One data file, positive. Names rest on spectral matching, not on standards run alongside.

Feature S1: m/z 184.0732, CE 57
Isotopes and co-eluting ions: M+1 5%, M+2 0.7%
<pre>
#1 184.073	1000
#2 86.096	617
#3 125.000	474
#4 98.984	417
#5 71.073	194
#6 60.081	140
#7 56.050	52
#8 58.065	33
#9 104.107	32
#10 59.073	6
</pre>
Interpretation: Composition C5H15NO4P+; not identified further. tR 622 s.
Peak assignments: 184.073: C5H15NO4P+ precursor; 125.000: C2H6O4P+; 104.107: C5H14NO+; 98.984: H4O4P+; 86.096: C5H12N+; 60.081: C3H10N+; 58.065: C3H8N+; 56.050: C3H6N+

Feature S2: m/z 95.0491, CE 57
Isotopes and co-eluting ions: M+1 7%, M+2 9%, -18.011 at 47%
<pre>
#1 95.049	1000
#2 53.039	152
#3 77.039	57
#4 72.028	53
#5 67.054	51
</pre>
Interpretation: Likely formula C6H6O ([M+H]+, ion C6H7O+). tR 618 s.
Chance of each structure for C6H6O [M+H]+: 46% Phenol, Oc1ccccc1; 13% bicyclo[2.2.0]hex-5-en-2-one, O=C1CC2C=CC12; 9% hex-5-en-3-yn-2-one, C=CC#CC(C)=O; 32% not listed
Peak assignments: 95.049: C6H7O+ precursor; 77.039: C6H5+; 67.054: C5H7+; 53.039: C4H5+

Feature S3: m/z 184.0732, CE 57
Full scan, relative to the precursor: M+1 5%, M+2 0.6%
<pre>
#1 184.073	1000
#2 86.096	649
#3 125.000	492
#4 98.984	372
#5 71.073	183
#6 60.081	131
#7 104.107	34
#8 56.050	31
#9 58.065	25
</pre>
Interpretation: Composition C5H15NO4P+; not identified further. tR 626 s.
Peak assignments: 184.073: C5H15NO4P+ precursor; 125.000: C2H6O4P+; 104.107: C5H14NO+; 98.984: H4O4P+; 86.096: C5H12N+; 60.081: C3H10N+; 56.050: C3H6N+

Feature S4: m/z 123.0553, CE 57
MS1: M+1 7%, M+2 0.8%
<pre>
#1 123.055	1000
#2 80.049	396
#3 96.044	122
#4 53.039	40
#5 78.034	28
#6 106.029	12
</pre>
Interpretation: Level 2: Nicotinamide | C6H6N2O | [M+H]+ | c1(C(=N)O)cccnc1 Stereochemistry is not determined. Compound class: Organoheterocyclic compounds / Pyridines and derivatives. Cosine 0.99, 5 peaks. tR 624 s.
Peak assignments: 123.055: C6H7N2O+ precursor; 106.029: C6H4NO+; 96.044: C5H6NO+; 80.049: C5H6N+; 78.034: C5H4N+; 53.039: C4H5+

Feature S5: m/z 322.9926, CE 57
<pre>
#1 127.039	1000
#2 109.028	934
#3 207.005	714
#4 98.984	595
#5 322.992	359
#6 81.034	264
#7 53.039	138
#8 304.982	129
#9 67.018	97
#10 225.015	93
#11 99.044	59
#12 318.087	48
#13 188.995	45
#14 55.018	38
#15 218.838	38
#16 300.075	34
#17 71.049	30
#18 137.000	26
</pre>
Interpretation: Composition C6H13O11P2+; not identified further. tR 619 s.
Chance of each structure for C6H14O12P2 [M+H-H2O]+: 30% Fosfructose, O=P(O)(O)OCC1OC(O)(COP(=O)(O)O)C(O)C1O; 7% 1,6-di-O-phosphono-fructose, O=C(COP(=O)(O)O)C(O)C(O)C(O)COP(=O)(O)O; 63% not listed
Peak assignments: 322.992: C6H13O11P2+ precursor; 304.982: C6H11O10P2+; 225.015: C6H10O7P+; 127.039: C6H7O3+; 109.028: C6H5O2+; 99.044: C5H7O2+; 98.984: H4O4P+; 81.034: C5H5O+; 67.018: C4H3O+; 53.039: C4H5+

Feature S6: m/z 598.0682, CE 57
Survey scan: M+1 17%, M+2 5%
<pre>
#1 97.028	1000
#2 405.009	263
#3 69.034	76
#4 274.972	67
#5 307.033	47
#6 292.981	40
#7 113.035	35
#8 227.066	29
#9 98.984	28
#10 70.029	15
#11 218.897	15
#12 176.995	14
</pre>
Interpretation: Composition C15H26N3O18P2+; not identified further. Likely class: Pyrimidine nucleotides. tR 619 s.
Peak assignments: 405.009: C9H15N2O12P2+; 274.972: C5H9O9P2+; 97.028: C5H5O2+; 69.034: C4H5O+

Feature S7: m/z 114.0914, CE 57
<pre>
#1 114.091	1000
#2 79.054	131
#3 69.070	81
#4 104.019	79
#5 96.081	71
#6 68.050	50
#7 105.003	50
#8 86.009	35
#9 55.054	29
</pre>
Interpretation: Composition C6H12NO+; not identified further. tR 619 s.
Chance of each structure: 39% Caprolactam, OC1=NCCCCC1 as [M+H]+; 10% Aminocaproic acid, NCCCCCC(=O)O as [M+H-H2O]+; 5% Cyclohexanone oxime, ON=C1CCCCC1 as [M+H]+; 46% not listed
Peak assignments: 114.091: C6H12NO+ precursor; 96.081: C6H10N+; 79.054: C6H7+; 69.070: C5H9+; 68.050: C4H6N+; 55.054: C4H7+

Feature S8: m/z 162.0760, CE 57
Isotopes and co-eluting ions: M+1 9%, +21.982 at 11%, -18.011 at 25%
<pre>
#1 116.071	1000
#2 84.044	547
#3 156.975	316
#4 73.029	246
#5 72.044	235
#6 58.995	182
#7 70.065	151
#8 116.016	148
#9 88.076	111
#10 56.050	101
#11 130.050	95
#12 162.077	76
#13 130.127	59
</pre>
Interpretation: Likely formula C6H11NO4 ([M+H]+, ion C6H12NO4+). tR 620 s.
Peak assignments: 162.077: C6H12NO4+ precursor; 130.050: C5H8NO3+; 116.071: C5H10NO2+; 88.076: C4H10NO+; 84.044: C4H6NO+; 73.029: C3H5O2+; 72.044: C3H6NO+; 70.065: C4H8N+; 56.050: C3H6N+

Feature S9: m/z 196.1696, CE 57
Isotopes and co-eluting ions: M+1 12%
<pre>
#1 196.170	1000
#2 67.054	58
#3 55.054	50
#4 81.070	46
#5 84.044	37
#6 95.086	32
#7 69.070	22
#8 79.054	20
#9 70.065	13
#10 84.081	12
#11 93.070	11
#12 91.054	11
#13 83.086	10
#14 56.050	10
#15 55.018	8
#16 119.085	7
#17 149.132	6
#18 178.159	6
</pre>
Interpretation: Likely formula C12H21NO ([M+H]+, ion C12H22NO+). tR 622 s.
Chance of each structure for C12H21NO [M+H]+: 16% 5-[(E)-oct-1-enyl]pyrrolidin-2-one, CCCCCCC=CC1CCC(=O)N1; 84% not listed
Peak assignments: 196.170: C12H22NO+ precursor; 178.159: C12H20N+; 149.132: C11H17+; 119.085: C9H11+; 95.086: C7H11+; 93.070: C7H9+; 91.054: C7H7+; 84.081: C5H10N+; 84.044: C4H6NO+; 83.086: C6H11+; 81.070: C6H9+; 79.054: C6H7+; 70.065: C4H8N+; 69.070: C5H9+; 67.054: C5H7+; 56.050: C3H6N+; 55.054: C4H7+; 55.018: C3H3O+

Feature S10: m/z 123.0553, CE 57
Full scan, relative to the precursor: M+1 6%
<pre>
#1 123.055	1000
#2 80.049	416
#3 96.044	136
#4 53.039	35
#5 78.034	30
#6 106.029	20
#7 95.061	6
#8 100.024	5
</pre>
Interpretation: Nicotinamide, C6H6N2O, [M+H]+, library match (level 2). SMILES N=C(O)c1cccnc1 Regioisomers cannot be ruled out by MS2. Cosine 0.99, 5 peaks. tR 620 s.
Peak assignments: 123.055: C6H7N2O+ precursor; 106.029: C6H4NO+; 96.044: C5H6NO+; 80.049: C5H6N+; 78.034: C5H4N+; 53.039: C4H5+

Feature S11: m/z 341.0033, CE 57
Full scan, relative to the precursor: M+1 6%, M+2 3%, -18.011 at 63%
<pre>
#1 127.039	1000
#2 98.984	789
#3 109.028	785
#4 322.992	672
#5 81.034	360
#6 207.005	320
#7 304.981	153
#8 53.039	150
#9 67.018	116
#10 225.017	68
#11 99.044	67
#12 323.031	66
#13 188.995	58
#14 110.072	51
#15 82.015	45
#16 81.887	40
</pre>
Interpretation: Likely formula C6H14O12P2 ([M+H]+, ion C6H15O12P2+). tR 619 s.
Chance of each structure for C6H14O12P2 [M+H]+: 16% 1,6-di-O-phosphono-fructose, O=C(COP(=O)(O)O)C(O)C(O)C(O)COP(=O)(O)O; 14% Fosfructose, O=P(O)(O)OCC1OC(O)(COP(=O)(O)O)C(O)C1O; 9% 1D-Myo-inositol 1,3-bisphosphate, O=P(O)(O)OC1C(O)C(O)C(O)C(OP(=O)(O)O)C1O; 7% Glucose-1,6-diphosphate, O=P(O)(O)OCC1OC(OP(=O)(O)O)C(O)C(O)C1O; 4% O=P(O)(O)OCC1OC(O)C(OP(=O)(O)O)C(O)C1O (in silico); 50% not listed
Peak assignments: 322.992: C6H13O11P2+; 127.039: C6H7O3+; 109.028: C6H5O2+; 99.044: C5H7O2+; 98.984: H4O4P+; 81.034: C5H5O+; 67.018: C4H3O+; 53.039: C4H5+

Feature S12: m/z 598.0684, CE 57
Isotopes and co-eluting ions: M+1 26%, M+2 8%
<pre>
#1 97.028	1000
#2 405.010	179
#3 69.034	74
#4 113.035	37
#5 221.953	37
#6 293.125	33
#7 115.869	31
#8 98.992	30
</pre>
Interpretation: Likely formula C15H22N2O18P2 ([M+NH4]+, ion C15H26N3O18P2+). tR 623 s.
Chance of each structure for C15H22N2O18P2 [M+NH4]+: 30% Uridine 5'-diphosphoglucuronic acid, O=C(O)C1OC(OP(=O)(O)OP(=O)(O)OCC2OC(n3ccc(=O)[nH]c3=O)C(O)C2O)C(O)C(O)C1O; 7% O=CC(O)C(O)C(O)C(O)C(=O)OP(=O)(OCC1OC(n2ccc(=O)[nH]c2=O)C(O)C1O)OP(=O)(O)O; 6% O=C(O)C1OC(OC2C(COP(=O)(O)OP(=O)(O)O)OC(n3ccc(=O)[nH]c3=O)C2O)C(O)C(O)C1O; 5% O=C(O)C1OC(O)C(OP(=O)(O)OP(=O)(O)OCC2OC(n3ccc(=O)[nH]c3=O)C(O)C2O)C(O)C1O; 52% not listed
Peak assignments: 405.010: C9H15N2O12P2+; 97.028: C5H5O2+; 69.034: C4H5O+

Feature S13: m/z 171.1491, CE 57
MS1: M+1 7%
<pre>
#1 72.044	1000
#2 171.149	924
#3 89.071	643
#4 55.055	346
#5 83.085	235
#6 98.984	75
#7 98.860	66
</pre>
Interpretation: Likely formula C9H18N2O ([M+H]+, ion C9H19N2O+). tR 620 s.
Chance of each structure for C9H18N2O [M+H]+: 28% 3-Cyclohexyl-1,1-dimethylurea, CN(C)C(=O)NC1CCCCC1; 72% not listed
Peak assignments: 171.149: C9H19N2O+ precursor; 89.071: C3H9N2O+; 83.085: C6H11+; 72.044: C3H6NO+; 55.055: C4H7+

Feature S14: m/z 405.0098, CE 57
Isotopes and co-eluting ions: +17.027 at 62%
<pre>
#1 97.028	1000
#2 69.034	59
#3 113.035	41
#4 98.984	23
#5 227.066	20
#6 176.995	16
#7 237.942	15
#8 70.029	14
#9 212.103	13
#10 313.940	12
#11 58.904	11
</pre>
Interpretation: Level 2: Uridine 5'-diphosphate | C9H14N2O12P2 | [M+H]+ | O=c1ccn(C2OC(COP(=O)(O)OP(=O)(O)O)C(O)C2O)c(=O)[nH]1 Isomers are not excluded. Belongs to Pyrimidine nucleotides. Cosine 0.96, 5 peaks. tR 619 s.
Peak assignments: 176.995: C5H6O5P+; 113.035: C4H5N2O2+; 98.984: H4O4P+; 97.028: C5H5O2+; 69.034: C4H5O+

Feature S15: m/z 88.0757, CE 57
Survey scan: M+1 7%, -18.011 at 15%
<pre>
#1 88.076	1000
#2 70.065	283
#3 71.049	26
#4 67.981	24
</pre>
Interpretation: Likely formula C4H9NO ([M+H]+, ion C4H10NO+). tR 618 s.
Chance of each structure for C4H9NO [M+H]+: 4% 3-iminobutan-2-ol, CC(=N)C(C)O; 4% 4-iminobutan-2-ol, CC(O)CC=N; 4% 4-iminobutan-1-ol, N=CCCCO; 88% not listed
Peak assignments: 88.076: C4H10NO+ precursor; 71.049: C4H7O+; 70.065: C4H8N+

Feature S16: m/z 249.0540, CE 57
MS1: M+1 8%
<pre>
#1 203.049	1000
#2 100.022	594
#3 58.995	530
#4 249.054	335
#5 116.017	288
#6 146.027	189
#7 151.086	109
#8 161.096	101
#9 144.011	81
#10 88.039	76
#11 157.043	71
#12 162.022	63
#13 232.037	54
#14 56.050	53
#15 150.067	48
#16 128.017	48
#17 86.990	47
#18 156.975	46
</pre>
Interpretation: Likely formula C8H12N2O5S ([M+H]+, ion C8H13N2O5S+). Likely class: Carboxylic acids and derivatives. tR 620 s.
Chance of each structure for C8H12N2O5S [M+H]+: 17% CC1(C(=O)O)NC(C(=O)NCC(=O)O)CS1 (in silico); 3% O=C(O)CNC(=O)C1CSCC(C(=O)O)N1 (in silico); 80% not listed
Peak assignments: 249.054: C8H13N2O5S+ precursor; 203.049: C7H11N2O3S+; 162.022: C5H8NO3S+; 157.043: C6H9N2OS+; 151.086: C8H11N2O+; 146.027: C5H8NO2S+; 144.011: C5H6NO2S+; 128.017: C5H6NOS+; 116.017: C4H6NOS+; 100.022: C4H6NS+; 88.039: C3H6NO2+; 86.990: C3H3OS+; 58.995: C2H3S+; 56.050: C3H6N+

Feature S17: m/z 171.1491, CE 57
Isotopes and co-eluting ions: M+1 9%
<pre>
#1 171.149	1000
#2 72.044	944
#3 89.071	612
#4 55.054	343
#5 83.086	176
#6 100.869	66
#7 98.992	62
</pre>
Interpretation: Likely formula C9H18N2O ([M+H]+, ion C9H19N2O+). tR 625 s.
Chance of each structure for C9H18N2O [M+H]+: 28% 3-Cyclohexyl-1,1-dimethylurea, CN(C)C(=O)NC1CCCCC1; 72% not listed
Peak assignments: 171.149: C9H19N2O+ precursor; 89.071: C3H9N2O+; 83.086: C6H11+; 72.044: C3H6NO+; 55.054: C4H7+

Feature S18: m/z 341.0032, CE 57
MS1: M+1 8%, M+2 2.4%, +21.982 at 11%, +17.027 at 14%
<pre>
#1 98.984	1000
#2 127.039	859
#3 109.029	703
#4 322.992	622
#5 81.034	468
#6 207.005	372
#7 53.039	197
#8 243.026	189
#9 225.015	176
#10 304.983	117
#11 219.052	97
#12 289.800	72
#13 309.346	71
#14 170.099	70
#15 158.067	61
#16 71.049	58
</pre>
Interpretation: Composition C6H15O12P2+; not identified further. Likely class: Organooxygen compounds. tR 623 s.
Peak assignments: 322.992: C6H13O11P2+; 304.983: C6H11O10P2+; 243.026: C6H12O8P+; 127.039: C6H7O3+; 109.029: C6H5O2+; 98.984: H4O4P+; 81.034: C5H5O+; 71.049: C4H7O+; 53.039: C4H5+

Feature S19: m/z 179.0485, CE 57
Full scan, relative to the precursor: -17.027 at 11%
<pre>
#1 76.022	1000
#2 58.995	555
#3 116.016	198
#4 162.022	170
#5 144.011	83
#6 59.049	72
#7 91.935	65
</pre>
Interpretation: Formula C5H10N2O3S, ion [M+H]+. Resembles Cys-gly (NC(CS)C(=O)NCC(=O)O) but not peak for peak; possibly an isomer. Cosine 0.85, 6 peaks. tR 624 s.
Peak assignments: 162.022: C5H8NO3S+; 144.011: C5H6NO2S+; 116.016: C4H6NOS+; 76.022: C2H6NS+; 59.049: C3H7O+; 58.995: C2H3S+

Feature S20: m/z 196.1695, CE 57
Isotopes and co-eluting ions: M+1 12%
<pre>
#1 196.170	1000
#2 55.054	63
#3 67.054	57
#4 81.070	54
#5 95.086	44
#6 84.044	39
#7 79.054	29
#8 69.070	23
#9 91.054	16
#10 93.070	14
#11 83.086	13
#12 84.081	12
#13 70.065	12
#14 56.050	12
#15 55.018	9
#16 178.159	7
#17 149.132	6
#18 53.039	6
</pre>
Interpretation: Likely formula C12H21NO ([M+H]+, ion C12H22NO+). tR 618 s.
Chance of each structure for C12H21NO [M+H]+: 17% 5-[(E)-oct-1-enyl]pyrrolidin-2-one, CCCCCCC=CC1CCC(=O)N1; 83% not listed
Peak assignments: 196.170: C12H22NO+ precursor; 178.159: C12H20N+; 149.132: C11H17+; 95.086: C7H11+; 93.070: C7H9+; 91.054: C7H7+; 84.081: C5H10N+; 84.044: C4H6NO+; 83.086: C6H11+; 81.070: C6H9+; 79.054: C6H7+; 70.065: C4H8N+; 69.070: C5H9+; 67.054: C5H7+; 56.050: C3H6N+; 55.054: C4H7+; 55.018: C3H3O+; 53.039: C4H5+

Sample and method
Organism: Homo sapiens
Acquired on: Thermo Q Exactive HF hybrid Orbitrap
Material: A549 cells
Treatment: mock infection (DMEM only)
Time: 4 days
Strain: A549
Sample: genotype: Human
Project: Evolutionary genomics identifies host-directed therapeutics to treat intracellular bacterial infections
